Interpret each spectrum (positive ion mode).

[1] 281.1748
81.0701 3 C6H9+
83.0494 3 C5H7O+
93.0699 3 C7H9+
107.0856 4 C8H11+
109.0649 3 C7H9O+
119.0856 4 C9H11+
121.1012 3 C9H13+
123.0806 3 C8H11O+
131.0857 3 C10H11+
133.1013 4 C10H13+
135.0805 3 C9H11O+
145.1011 3 C11H13+
147.1169 4 C11H15+
149.0962 3 C10H13O+
157.1013 3
159.1167 3 C12H15+
161.0961 4 C11H13O+
165.0909 3 C10H13O2+
171.1170 3 C13H15+
175.1118 5 C12H15O+
179.1063 3 C11H15O2+
189.1273 4 C13H17O+ loss of C3H8O3
199.1117 3 C14H15O+ loss of C2H10O3
203.1065 4 C13H15O2+ loss of C3H10O2
207.1375 3 C13H19O2+ loss of C3H6O2
217.1225 9 C14H17O2+ loss of C2H8O2
221.1169 3 C13H17O3+ loss of C3H8O
222.1490 15
235.1331 6 C14H19O3+ loss of C2H6O
235.1692 9 C15H23O2+ loss of CH2O2
245.1170 5
245.1539 3 C16H21O2+ loss of 2 H2O
263.1282 10
263.1641 41 C16H23O3+ loss of H2O
264.1594 10
281.1747 100 C16H25O4+ precursor
Which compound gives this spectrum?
Ion formula C16H25O4+; adduct and structure open. Retention time: 334 s.

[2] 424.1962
81.0701 14 C6H9+
95.0856 14 C7H11+
119.0854 14 C9H11+
145.1013 14 C11H13+
152.0710 18 C8H10NO2+
183.1168 14 C14H15+
185.1326 14 C14H17+
237.1646 14 C18H21+
253.1593 18 C18H21O+
255.1382 16 C17H19O2+
257.1538 14 C17H21O2+
269.1531 14 C18H21O2+
271.1696 19 C18H23O2+
279.1384 14 C19H19O2+
281.1539 22 C19H21O2+
283.1332 20 C18H19O3+
297.1486 26 C19H21O3+
299.1645 29 C19H23O3+
301.1436 16 C18H21O4+
315.1596 32 C19H23O4+
317.1747 35 C19H25O4+
325.1438 33 C20H21O4+ loss of CH9NO4
329.1389 17 C19H21O5+ loss of C2H9NO3
343.1543 58 C20H23O5+ loss of CH7NO3
353.1380 16 C21H21O5+ loss of H9NO3
361.1275 13 C19H21O7+ loss of C2H9NO
361.1652 43 C20H25O6+ loss of CH5NO2
371.1490 55 C21H23O6+ loss of 2 H2O + NH3
371.1871 22
389.1215 14
389.1599 100 C21H25O7+ loss of H2O + NH3
389.1992 22
406.2182 75
407.1325 13
407.1711 73 C21H27O8+ loss of NH3
424.1935 21 C21H30NO8+ precursor
Which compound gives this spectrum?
Ion C21H30NO8+, likely [M+NH4]+ of C21H26O8; structure open. Retention time: 337 s.

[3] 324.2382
87.0441 6 C4H7O2+
97.0649 22 C6H9O+
115.0754 100 C6H11O2+
117.0911 16 C6H13O2+
173.1174 5 C9H17O3+
175.1331 4
243.1383 5
261.1489 3
271.1331 4
289.1083 4
289.1443 9
306.1366 3
306.1731 3
307.1187 6
307.1551 9
Which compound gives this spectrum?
Ion C15H34NO6+, likely [M+NH4]+ of C15H30O6; structure open. Retention time: 338 s.

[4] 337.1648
87.0441 59 C4H7O2+
93.0699 30 C7H9+
95.0855 30 C7H11+
107.0855 34 C8H11+
109.0649 30 C7H9O+
119.0857 39 C9H11+
121.0648 48 C8H9O+
133.1012 42 C10H13+
135.0804 52 C9H11O+
145.1012 38 C11H13+
157.1013 38 C12H13+
159.1171 29 C12H15+
161.0963 35 C11H13O+
163.0754 72 C10H11O2+
171.1170 37 C13H15+
173.0961 30 C12H13O+
175.1120 30 C12H15O+
185.1326 30 C14H17+
195.1016 47 C11H15O3+
203.1066 31 C13H15O2+
213.1275 40 C15H17O+
217.1227 37 C14H17O2+
227.1429 32 C16H19O+
231.1379 40 C15H19O2+
241.1225 30 C16H17O2+ loss of C2H8O4
245.1169 30 C15H17O3+ loss of C3H8O3
245.1536 34 C16H21O2+ loss of C2H4O4
255.1386 42 C17H19O2+ loss of CH6O4
259.1324 36 C16H19O3+ loss of C2H6O3
273.1490 70 C17H21O3+ loss of CH2O2 + H2O
291.1597 33 C17H23O4+ loss of CH2O2
301.1439 63 C18H21O4+ loss of 2 H2O
301.1799 32
319.1177 31
319.1549 100 C18H23O5+ loss of H2O
337.1657 100 C18H25O6+ precursor
Identity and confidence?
Ion C18H25O6+, likely [M+H]+ of C18H24O6; structure open. Retention time: 339 s.

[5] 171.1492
83.0857 13 C6H11+ loss of C3H8N2O
89.0710 80 C3H9N2O+ loss of C6H10
100.1121 3
171.1492 100 C9H19N2O+ precursor
What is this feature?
Ion C9H19N2O+, likely [M+H]+ of C9H18N2O; structure open. Retention time: 340 s.
Possible structures for C9H18N2O [M+H]+ (probability): 8% 2-amino-N-cyclohexylpropanamide, CC(N)C(=O)NC1CCCCC1; 4% 2-(methylamino)-N-(1-methylcyclopentyl)acetamide, CNCC(=O)NC1(C)CCCC1; 4% 1-Cyclohexyl-3-ethylurea, CCNC(=O)NC1CCCCC1; 84% something else

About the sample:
Source given for the study: environmental samples
Acquired on: Q Exactive
Study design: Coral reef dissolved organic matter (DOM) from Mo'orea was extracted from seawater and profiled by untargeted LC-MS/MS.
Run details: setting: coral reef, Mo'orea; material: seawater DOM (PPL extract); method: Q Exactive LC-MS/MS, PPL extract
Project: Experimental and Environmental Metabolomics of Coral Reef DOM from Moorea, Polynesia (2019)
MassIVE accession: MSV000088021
